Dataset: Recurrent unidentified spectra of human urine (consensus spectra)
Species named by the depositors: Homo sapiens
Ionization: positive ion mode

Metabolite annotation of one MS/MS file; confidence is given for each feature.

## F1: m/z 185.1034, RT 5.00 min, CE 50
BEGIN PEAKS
56.965 | 4
57.045 | 7 C2H5N2+
58.053 | 26
84.056 | 62 C3H6N3+
85.064 | 17
98.060 | 7 C5H8NO+ (loss of C2H5N3O)
116.972 | 12
126.091 | 4
155.057 | 5 C5H7N4O2+ (loss of C2H6)
170.080 | 100 C6H10N4O2+•
END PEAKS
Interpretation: Likely formula C7H12N4O2 ([M+H]+, ion C7H13N4O2+).

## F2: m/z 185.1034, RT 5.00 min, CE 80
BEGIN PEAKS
56.965 | 20
57.045 | 39 C2H5N2+
57.935 | 41
58.053 | 100
58.943 | 7
70.065 | 13 C4H8N+
75.946 | 10
84.056 | 74 C3H6N3+
93.956 | 7
98.060 | 7 C5H8NO+ (loss of C2H5N3O)
END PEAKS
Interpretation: Likely formula C7H12N4O2 ([M+H]+, ion C7H13N4O2+).

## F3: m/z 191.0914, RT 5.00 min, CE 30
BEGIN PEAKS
59.049 | 43 C3H7O+
87.044 | 100 C4H7O2+
89.060 | 20 C4H9O2+
103.039 | 8 C4H7O3+ (loss of C4H8O2)
103.075 | 8 C5H11O2+ (loss of C3H4O3)
106.966 | 6
117.070 | 14
145.101 | 11
146.060 | 12
172.943 | 14
END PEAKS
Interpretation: Ion formula C8H15O5+; adduct and structure open.

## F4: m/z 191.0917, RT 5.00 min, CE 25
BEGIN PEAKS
59.049 | 30 C3H7O+
87.044 | 100 C4H7O2+
89.060 | 22 C4H9O2+
103.039 | 8 C4H7O3+ (loss of C4H8O2)
103.076 | 12 C5H11O2+ (loss of C3H4O3)
116.966 | 8
117.070 | 6
139.982 | 14
145.102 | 11
167.977 | 10
END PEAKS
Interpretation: Ion formula C8H15O5+; adduct and structure open.

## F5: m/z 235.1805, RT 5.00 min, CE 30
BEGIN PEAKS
86.096 | 100 C5H12N+
87.100 | 4
113.964 | 5
END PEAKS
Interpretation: Likely formula C14H22N2O ([M+H]+, ion C14H23N2O+).

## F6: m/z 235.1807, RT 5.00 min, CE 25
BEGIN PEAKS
86.096 | 100 C5H12N+
87.100 | 4
113.964 | 6
235.181 | 9 C14H23N2O+ (precursor)
END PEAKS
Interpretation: Likely formula C14H22N2O ([M+H]+, ion C14H23N2O+).

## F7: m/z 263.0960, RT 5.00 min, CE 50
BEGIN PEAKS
115.021 | 57 C5H7OS+
132.969 | 24
147.079 | 67 C8H9N3+•
149.082 | 39 C7H9N4+
191.051 | 44 C9H9N3S+•
199.098 | 84 C11H11N4+ (loss of CH4OS)
222.069 | 67 C10H12N3OS+ (loss of C2H3N)
231.070 | 26 C11H11N4S+ (loss of CH4O)
232.078 | 100 C11H12N4S+•
263.096 | 73 C12H15N4OS+ (precursor)
END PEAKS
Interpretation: Formula C12H14N4OS, ion [M+H]+. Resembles Thiochrome (CC1=C(CCO)SC2=Nc3nc(C)ncc3CN21) but not peak for peak; possibly an isomer. Class: Diazines.

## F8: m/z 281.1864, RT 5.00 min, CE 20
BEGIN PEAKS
100.076 | 31 C5H10NO+
165.091 | 3 C10H13O2+
169.134 | 35 C9H17N2O+
182.118 | 8 C10H16NO2+ (loss of C5H9NO)
237.008 | 1
238.016 | 1
258.007 | 2
263.176 | 1
264.160 | 2 C15H22NO3+ (loss of NH3)
281.186 | 100 C15H25N2O3+ (precursor)
END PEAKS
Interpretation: Ion formula C15H25N2O3+; adduct and structure open.
Possible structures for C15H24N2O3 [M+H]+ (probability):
0.43 CC(=O)NCCCN1CCCC1CC(O)c1ccco1
0.57 not listed

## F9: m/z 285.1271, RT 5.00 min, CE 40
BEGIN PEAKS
72.045 | 2
84.081 | 3
100.076 | 100 C5H10NO+
121.029 | 3
169.032 | 4 C8H9O2S+
169.134 | 4
END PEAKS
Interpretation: Likely formula C13H20N2O3S ([M+H]+, ion C13H21N2O3S+).

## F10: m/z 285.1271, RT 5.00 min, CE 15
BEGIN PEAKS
100.076 | 18 C5H10NO+
121.029 | 3
169.134 | 78 C9H17N2O+
267.175 | 2
285.127 | 100 C13H21N2O3S+ (precursor)
END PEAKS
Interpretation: Best ion formula, uncertain: C13H21N2O3S+.
Possible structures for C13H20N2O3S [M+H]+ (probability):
0.17 Articaine, CCCNC(C)C(=O)Nc1c(C)csc1C(=O)OC
0.83 not listed

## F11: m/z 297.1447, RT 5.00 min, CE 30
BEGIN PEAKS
84.081 | 29 C5H10N+
86.097 | 8 C5H12N+
100.076 | 10 C5H10NO+
126.055 | 32 C6H8NO2+
126.091 | 9 C7H12NO+
130.086 | 23 C6H12NO2+
154.086 | 6 C8H12NO2+
210.113 | 6 C11H16NO3+ (loss of C3H5NO2)
255.134 | 17 C12H19N2O4+ (loss of C2H2O)
297.145 | 100 C14H21N2O5+ (precursor)
END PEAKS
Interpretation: Likely formula C14H20N2O5 ([M+H]+, ion C14H21N2O5+). Likely class: Carboxylic acids and derivatives.
Possible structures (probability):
0.07 CC(=O)NC(CCCCn1ccc(=O)c(O)c1C)C(=O)O as [M+H]+ (in silico)
0.06 CC(=O)NC(CCCC[n+]1cc(O)cc(CO)c1)C(=O)O as [M]+
0.05 CC(=O)NC(CCCCn1cc(O)c(=O)cc1C)C(=O)O as [M+H]+ (in silico)
0.82 not listed

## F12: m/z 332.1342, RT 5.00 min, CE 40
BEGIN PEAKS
69.034 | 11 C4H5O+
85.029 | 39 C4H5O2+
86.097 | 49
87.100 | 23
95.013 | 10 C5H3O2+
111.044 | 12 C6H7O2+
113.023 | 11 C5H5O3+
121.065 | 100 C8H9O+
129.055 | 28 C6H9O3+
141.018 | 50 C6H5O4+
END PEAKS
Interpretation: Ion formula C14H22NO8+; adduct and structure open. Likely class: Organooxygen compounds.

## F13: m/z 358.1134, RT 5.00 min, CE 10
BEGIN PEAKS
182.081 | 67 C9H12NO3+
195.076 | 2
358.113 | 100 C15H20NO9+ (precursor)
END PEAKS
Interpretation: Ion formula C15H20NO9+; adduct and structure open.
Possible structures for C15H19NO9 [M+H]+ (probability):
0.15 CCOc1cc(C(N)=O)ccc1OC1OC(C(=O)O)C(O)C(O)C1O
0.08 COc1cc(NC(C)=O)ccc1OC1OC(C(=O)O)C(O)C(O)C1O
0.04 CC(=O)Nc1cc(O)c(C)cc1OC1OC(C(=O)O)C(O)C(O)C1O
0.73 not listed

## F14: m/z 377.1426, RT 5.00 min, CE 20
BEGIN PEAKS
86.097 | 1
181.072 | 1
201.124 | 1
202.127 | 1
231.084 | 12 C8H16NaO6+
341.171 | 1
377.142 | 100 C14H26NaO10+ (precursor)
END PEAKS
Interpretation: Likely formula C14H26O10 ([M+Na]+, ion C14H26NaO10+). Likely class: Organooxygen compounds.

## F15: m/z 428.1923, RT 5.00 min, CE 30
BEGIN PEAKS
164.071 | 9 C9H10NO2+
173.096 | 7 C12H13O+
182.082 | 12 C9H12NO3+
234.149 | 20 C14H20NO2+
252.123 | 6 C13H18NO4+
252.160 | 33 C14H22NO3+
320.071 | 6
338.082 | 15
410.181 | 28 C20H28NO8+ (loss of H2O)
428.192 | 100 C20H30NO9+ (precursor)
END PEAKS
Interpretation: Best ion formula, uncertain: C20H30NO9+.

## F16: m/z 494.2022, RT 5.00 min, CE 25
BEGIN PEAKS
274.983 | 5
282.148 | 12 C18H20NO2+
300.159 | 100 C18H22NO3+
301.162 | 12
372.947 | 3
390.954 | 4
413.951 | 3
476.191 | 38 C24H30NO9+ (loss of H2O)
477.194 | 6
494.202 | 20 C24H32NO10+ (precursor)
END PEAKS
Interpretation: Likely formula C24H31NO10 ([M+H]+, ion C24H32NO10+).

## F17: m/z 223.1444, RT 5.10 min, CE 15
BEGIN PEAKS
98.060 | 4 C5H8NO+
116.071 | 25 C5H10NO2+
120.081 | 25 C8H10N+
142.087 | 6 C7H12NO2+ (loss of C5H7N)
150.092 | 4 C9H12NO+ (loss of C3H7NO)
180.102 | 30 C10H14NO2+ (loss of C2H5N)
200.984 | 5
206.118 | 20 C12H16NO2+ (loss of NH3)
208.953 | 4
223.144 | 100 C12H19N2O2+ (precursor)
END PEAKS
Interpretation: Ion formula C12H19N2O2+; adduct and structure open.

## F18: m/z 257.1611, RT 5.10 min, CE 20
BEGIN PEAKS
113.071 | 4 C5H9N2O+
178.218 | 7
197.129 | 22 C10H17N2O2+ (loss of CH4N2O)
198.113 | 17 C10H16NO3+ (loss of CH5N3)
214.965 | 4
216.055 | 6
234.066 | 4
239.151 | 8 C11H19N4O2+ (loss of H2O)
240.135 | 13 C11H18N3O3+ (loss of NH3)
257.161 | 100 C11H21N4O3+ (precursor)
END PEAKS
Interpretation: Likely formula C11H20N4O3 ([M+H]+, ion C11H21N4O3+). Likely class: Carboxylic acids and derivatives.

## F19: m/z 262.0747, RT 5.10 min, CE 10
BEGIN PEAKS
111.081 | 1 C7H11O+
126.022 | 22 C2H8NO3S+
137.060 | 10 C8H9O2+
182.081 | 3 C9H12NO3+ (loss of CH4O2S)
216.033 | 2 C8H10NO4S+ (loss of C2H6O)
234.080 | 3 C9H16NO4S+ (loss of CO)
239.023 | 2
244.064 | 3 C10H14NO4S+ (loss of H2O)
257.034 | 1
262.075 | 100 C10H16NO5S+ (precursor)
END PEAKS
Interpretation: Ion formula C10H16NO5S+; adduct and structure open.

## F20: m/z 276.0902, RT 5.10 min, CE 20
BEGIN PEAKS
58.065 | 5 C3H8N+
137.060 | 4
165.091 | 100 C10H13O2+
196.133 | 38 C11H18NO2+ (loss of SO3)
229.942 | 3
247.952 | 2
271.013 | 2
276.090 | 22 C11H18NO5S+ (precursor)
END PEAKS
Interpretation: Best ion formula, uncertain: C11H18NO5S+.
Possible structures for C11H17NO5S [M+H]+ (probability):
0.14 CNC(C)Cc1ccc(OC)c(OS(=O)(=O)O)c1 (in silico)
0.06 CNC(C)Cc1ccc(OS(=O)(=O)O)c(OC)c1
0.80 not listed

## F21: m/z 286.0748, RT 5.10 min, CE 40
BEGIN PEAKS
72.081 | 5 C4H10N+
76.022 | 5 C2H6NS+
86.060 | 5 C4H8NO+
95.049 | 38 C6H7O+
107.049 | 7 C7H7O+
123.044 | 100 C7H7O2+
151.039 | 4 C8H7O3+
162.022 | 4 C5H8NO3S+
203.023 | 6
252.910 | 5
END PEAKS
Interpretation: Ion formula C12H16NO5S+; adduct and structure open. Likely class: Carboxylic acids and derivatives.

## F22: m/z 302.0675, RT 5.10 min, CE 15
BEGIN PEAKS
126.055 | 2
148.004 | 60 C2H7NNaO3S+
173.984 | 2
176.069 | 2
240.033 | 2
242.012 | 4
260.022 | 1
284.022 | 3
284.057 | 21 C10H15NNaO5S+ (loss of H2O)
302.068 | 100 C10H17NNaO6S+ (precursor)
END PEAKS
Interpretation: Likely formula C10H17NO6S ([M+Na]+, ion C10H17NNaO6S+).

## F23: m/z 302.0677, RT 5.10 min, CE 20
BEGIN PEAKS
85.029 | 2
148.004 | 100 C2H7NNaO3S+
173.983 | 3
176.069 | 5 C8H11NNaO2+
242.011 | 2
243.033 | 4 C10H11O5S+ (loss of H6NNaO)
256.023 | 2
274.011 | 3
284.057 | 22 C10H15NNaO5S+ (loss of H2O)
302.068 | 50 C10H17NNaO6S+ (precursor)
END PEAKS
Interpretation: Likely formula C10H17NO6S ([M+Na]+, ion C10H17NNaO6S+).

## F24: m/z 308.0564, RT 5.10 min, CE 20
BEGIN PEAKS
114.066 | 8
152.032 | 100 C5H7NNaO3+
184.004 | 6 C5H7NNaO3S+
201.007 | 10
243.018 | 6
266.994 | 5
269.981 | 5
285.005 | 6
285.040 | 10
308.057 | 4 C12H15NNaO5S+ (precursor)
END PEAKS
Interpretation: Likely formula C12H15NO5S ([M+Na]+, ion C12H15NNaO5S+). Likely class: Carboxylic acids and derivatives.
Possible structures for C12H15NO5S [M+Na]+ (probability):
0.07 CC(=O)NC(C[S+]([O-])Cc1ccccc1O)C(=O)O (in silico)
0.07 CC(=O)NC(CS(=O)Cc1cccc(O)c1)C(=O)O
0.86 not listed

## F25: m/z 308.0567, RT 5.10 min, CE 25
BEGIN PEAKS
139.024 | 13
152.032 | 100 C5H7NNaO3+
184.004 | 9 C5H7NNaO3S+
201.007 | 15
243.018 | 22
251.970 | 7
261.028 | 7
266.014 | 7
269.981 | 8
285.040 | 8
END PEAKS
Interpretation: Likely formula C12H15NO5S ([M+Na]+, ion C12H15NNaO5S+). Likely class: Carboxylic acids and derivatives.
Possible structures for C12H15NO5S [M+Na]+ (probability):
0.07 CC(=O)NC(C[S+]([O-])Cc1ccccc1O)C(=O)O (in silico)
0.07 CC(=O)NC(CS(=O)Cc1cccc(O)c1)C(=O)O
0.86 not listed

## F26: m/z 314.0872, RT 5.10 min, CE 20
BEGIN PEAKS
138.055 | 100 C7H8NO2+
171.065 | 4
192.959 | 4
278.066 | 3
296.077 | 3
308.900 | 7
314.087 | 11 C13H16NO8+ (precursor)
END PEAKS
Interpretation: Likely formula C13H15NO8 ([M+H]+, ion C13H16NO8+). Likely class: Organooxygen compounds.

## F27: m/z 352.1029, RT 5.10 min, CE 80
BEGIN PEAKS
53.039 | 12 C4H5+
81.034 | 100 C5H5O+
95.037 | 8
96.045 | 5 C5H6NO+
103.054 | 8 C8H7+
108.045 | 13 C6H6NO+
109.052 | 6
133.052 | 13 C8H7NO+•
146.060 | 14 C9H8NO+
176.071 | 85 C10H10NO2+
END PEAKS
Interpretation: Best ion formula, uncertain: C16H18NO8+.

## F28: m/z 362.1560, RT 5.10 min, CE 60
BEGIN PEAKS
70.029 | 27 C3H4NO+
70.065 | 17 C4H8N+
74.024 | 23 C2H4NO2+
86.097 | 68 C5H12N+
88.039 | 100 C3H6NO2+
116.002 | 24
134.012 | 17
223.015 | 22
241.026 | 39
279.020 | 22
END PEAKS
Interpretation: Likely formula C14H23N3O8 ([M+H]+, ion C14H24N3O8+).

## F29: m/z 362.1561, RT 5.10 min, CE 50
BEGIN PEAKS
70.029 | 28 C3H4NO+
74.024 | 14 C2H4NO2+
86.097 | 82 C5H12N+
88.039 | 100 C3H6NO2+
116.002 | 15
134.013 | 15
164.070 | 13 C9H10NO2+
185.055 | 12 C7H9N2O4+
241.026 | 22
279.020 | 23
END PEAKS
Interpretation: Likely formula C14H23N3O8 ([M+H]+, ion C14H24N3O8+).

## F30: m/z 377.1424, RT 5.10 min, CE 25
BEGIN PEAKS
86.097 | 2
181.072 | 1
189.124 | 1
201.124 | 1
231.084 | 35 C8H16NaO6+
377.142 | 100 C14H26NaO10+ (precursor)
END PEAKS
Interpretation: Likely formula C14H26O10 ([M+Na]+, ion C14H26NaO10+). Likely class: Organooxygen compounds.

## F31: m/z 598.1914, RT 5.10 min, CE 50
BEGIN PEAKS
182.056 | 29 C7H8N3O3+
192.077 | 4 C9H10N3O2+
210.087 | 100 C9H12N3O3+
422.159 | 26 C19H25ClN5O4+
END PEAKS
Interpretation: Likely formula C25H32ClN5O10 ([M+H]+, ion C25H33ClN5O10+).
Possible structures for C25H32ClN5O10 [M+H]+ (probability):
0.10 O=C(O)C1OC(Oc2ccc(N3CCN(CCCn4nc5n(c4=O)C=CC(O)C5O)CC3)cc2Cl)C(O)C(O)C1O (in silico)
0.90 not listed

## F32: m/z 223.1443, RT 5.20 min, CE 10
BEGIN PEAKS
116.071 | 7 C5H10NO2+
120.081 | 8 C8H10N+
155.045 | 1
176.992 | 2
177.990 | 2
180.102 | 10 C10H14NO2+ (loss of C2H5N)
196.000 | 1
200.973 | 2
206.118 | 11 C12H16NO2+ (loss of NH3)
223.144 | 100 C12H19N2O2+ (precursor)
END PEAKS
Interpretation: Ion formula C12H19N2O2+; adduct and structure open.

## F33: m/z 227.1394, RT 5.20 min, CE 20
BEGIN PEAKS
125.071 | 57 C6H9N2O+
153.066 | 8 C7H9N2O2+ (loss of C4H10O)
181.134 | 9 C10H17N2O+ (loss of CH2O2)
183.013 | 10
185.067 | 7
203.023 | 10
204.026 | 14
209.092 | 7
209.129 | 48 C11H17N2O2+ (loss of H2O)
227.139 | 100 C11H19N2O3+ (precursor)
END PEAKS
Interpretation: Ion formula C11H19N2O3+; adduct and structure open.
Possible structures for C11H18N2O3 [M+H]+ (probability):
0.32 Cyclo-(L-Pro-4-OH-Leu), CC(C)(O)CC1NC(=O)C2CCCN2C1=O
0.08 CCC(C)C1C(=O)N2CCCC2C(=O)N1O
0.60 not listed

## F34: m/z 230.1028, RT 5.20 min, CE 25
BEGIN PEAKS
87.045 | 28 C4H7O2+
137.060 | 21 C8H9O2+ (loss of C2H7NO3)
140.017 | 23
170.081 | 26 C8H12NO3+ (loss of C2H4O2)
174.990 | 18
184.097 | 23 C9H14NO3+ (loss of CH2O2)
186.990 | 30
189.044 | 16
212.092 | 45 C10H14NO4+ (loss of H2O)
230.103 | 100 C10H16NO5+ (precursor)
END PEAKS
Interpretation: Ion formula C10H16NO5+; adduct and structure open.
Possible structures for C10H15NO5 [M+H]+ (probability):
0.29 COC(=O)C12OC1(C)C(O)(C(C)C)NC2=O
0.71 not listed

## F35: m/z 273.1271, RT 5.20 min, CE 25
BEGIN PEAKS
102.055 | 100 C4H8NO2+
228.069 | 5 C10H14NO3S+ (loss of C2H7N)
END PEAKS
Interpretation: Likely formula C12H20N2O3S ([M+H]+, ion C12H21N2O3S+).

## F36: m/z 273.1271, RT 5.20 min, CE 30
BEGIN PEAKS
102.055 | 100 C4H8NO2+
END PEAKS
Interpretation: Likely formula C12H20N2O3S ([M+H]+, ion C12H21N2O3S+).

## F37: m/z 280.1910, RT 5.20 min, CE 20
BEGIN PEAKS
58.065 | 50 C3H8N+
120.081 | 2
126.022 | 7
132.066 | 2 C5H10NO3+
137.060 | 5 C8H9O2+
217.123 | 3 C14H17O2+ (loss of C2H9NO)
234.081 | 2
262.075 | 3
262.180 | 2 C16H24NO2+ (loss of H2O)
280.191 | 100 C16H26NO3+ (precursor)
END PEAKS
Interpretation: Likely formula C16H25NO3 ([M+H]+, ion C16H26NO3+).

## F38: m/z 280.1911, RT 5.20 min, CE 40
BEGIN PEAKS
58.065 | 100 C3H8N+
81.070 | 5 C6H9+
109.065 | 5 C7H9O+
120.081 | 3
121.065 | 2
121.084 | 2
123.079 | 3
126.022 | 8
135.044 | 10 C8H7O2+
137.060 | 3
END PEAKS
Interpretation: Likely formula C16H25NO3 ([M+H]+, ion C16H26NO3+).
